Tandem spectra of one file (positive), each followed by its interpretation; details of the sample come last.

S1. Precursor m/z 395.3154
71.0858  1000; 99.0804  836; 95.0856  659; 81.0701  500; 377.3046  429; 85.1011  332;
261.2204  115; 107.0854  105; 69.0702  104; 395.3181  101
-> Peaks explained: 377.3046 C24H41O3+, 99.0804 C6H11O+, 95.0856 C7H11+, 85.1011 C6H13+, 81.0701 C6H9+, 71.0858 C5H11+. The ion is C24H43O4+. Class: Fatty Acyls. It comes off at 7.6 min.

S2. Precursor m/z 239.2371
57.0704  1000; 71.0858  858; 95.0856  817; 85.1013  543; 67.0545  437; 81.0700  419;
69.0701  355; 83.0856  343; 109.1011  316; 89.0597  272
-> Fragment formulas: 71.0858 C5H11+, 57.0704 C4H9+. The ion is C16H31O+. Class: Fatty Acyls. It comes off at 7.8 min.

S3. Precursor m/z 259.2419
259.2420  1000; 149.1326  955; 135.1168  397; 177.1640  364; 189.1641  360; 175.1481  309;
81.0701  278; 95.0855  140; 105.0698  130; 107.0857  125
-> Assigned ions: 189.1641 C14H21+, 177.1640 C13H21+, 175.1481 C13H19+, 149.1326 C11H17+, 135.1168 C10H15+, 81.0701 C6H9+. The ion is C19H31+. It comes off at 7.8 min.

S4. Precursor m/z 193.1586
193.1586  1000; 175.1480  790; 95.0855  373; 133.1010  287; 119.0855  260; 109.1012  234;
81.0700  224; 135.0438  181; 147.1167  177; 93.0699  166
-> Main product ions: 175.1480 C13H19+, 95.0855 C7H11+. Level 3: related to the [M+H-2H2O]+ ion of 12-Hydroxy lauric acid, O=C(O)CCCCCCCCCCCO, with +C (+12.0000 Da). Ion formula C13H21O+. It comes off at 7.9 min.

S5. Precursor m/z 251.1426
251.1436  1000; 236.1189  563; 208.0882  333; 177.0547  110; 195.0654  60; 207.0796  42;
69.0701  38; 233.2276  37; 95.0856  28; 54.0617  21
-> Main product ions: 207.0796 C15H11O+, 95.0856 C7H11+, 69.0701 C5H9+. Ion formula probably C18H19O+. It comes off at 8.1 min.

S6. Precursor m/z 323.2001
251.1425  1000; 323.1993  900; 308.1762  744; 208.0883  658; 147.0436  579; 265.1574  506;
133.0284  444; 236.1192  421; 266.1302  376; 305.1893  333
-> Peaks explained: 265.1574 C19H21O+, 251.1425 C18H19O+, 147.0436 C9H7O2+, 133.0284 C8H5O2+. The ion is C22H27O2+. It comes off at 8.1 min.
Structure candidates for C22H26O2 [M+H]+, most likely first: C=C1C(=O)C2=C(OC(C)(C)C2C)c2ccc3c(c21)CCCC3(C)C: 0.07; 1,2,3,4-tetraethyl-4a,9a-dihydroanthracene-9,10-dione, CCC1=C(CC)C2C(=O)c3ccccc3C(=O)C2C(CC)=C1CC: 0.07; CCC1(C)C2(C)C(C)=C(C)C1(C)C1C(=O)c3ccccc3C(=O)C12: 0.05; something else: 0.81

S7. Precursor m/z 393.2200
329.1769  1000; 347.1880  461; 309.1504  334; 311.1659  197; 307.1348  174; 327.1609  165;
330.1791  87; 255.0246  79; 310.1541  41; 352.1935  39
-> Unassigned. It comes off at 8.3 min.

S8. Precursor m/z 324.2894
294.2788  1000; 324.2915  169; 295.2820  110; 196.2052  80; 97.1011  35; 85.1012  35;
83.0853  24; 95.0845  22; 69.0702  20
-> The ion is C20H38NO2+. It comes off at 8.4 min.

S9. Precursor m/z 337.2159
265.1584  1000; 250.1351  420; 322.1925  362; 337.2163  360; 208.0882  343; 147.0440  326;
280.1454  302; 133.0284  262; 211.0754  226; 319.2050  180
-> Fragment formulas: 319.2050 C23H27O+, 265.1584 C19H21O+, 211.0754 C14H11O2+, 147.0440 C9H7O2+, 133.0284 C8H5O2+. The ion is C23H29O2+. It comes off at 8.4 min.

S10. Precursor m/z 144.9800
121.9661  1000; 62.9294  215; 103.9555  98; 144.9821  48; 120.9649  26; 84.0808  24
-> No confident match or formula. It comes off at 9.1 min.

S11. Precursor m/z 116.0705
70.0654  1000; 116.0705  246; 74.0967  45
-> Likely formula C5H9NO2 ([M+H]+, ion C5H10NO2+). Class: Carboxylic acids and derivatives. It comes off at 10.4 min.
Structure candidates for C5H9NO2 [M+H]+, most likely first: Proline, O=C(O)C1CCCN1: 0.35; 2-amino-3-methylbut-3-enoic acid, C=C(C)C(N)C(=O)O: 0.05; Allylglycine, C=CCC(N)C(=O)O: 0.04; something else: 0.56

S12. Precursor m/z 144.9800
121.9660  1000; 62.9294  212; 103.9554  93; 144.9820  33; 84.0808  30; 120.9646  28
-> Unknown. It comes off at 11.2 min.

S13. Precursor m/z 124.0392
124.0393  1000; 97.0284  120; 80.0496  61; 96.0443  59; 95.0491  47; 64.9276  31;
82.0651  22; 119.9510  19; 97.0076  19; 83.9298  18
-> Assigned ions: 97.0284 C5H5O2+, 80.0496 C5H6N+. The ion is C6H6NO2+. It comes off at 12.4 min.

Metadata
Source given for the study: C57BL/6N
Instrument: Q Exactive
Extract: methanol-water (1:1)
Material: control food
Method: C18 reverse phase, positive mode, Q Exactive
Latitude and longitude as deposited: 42.06 N, 87.67 W
Time: post stress
Study: ONR Primary - Stool
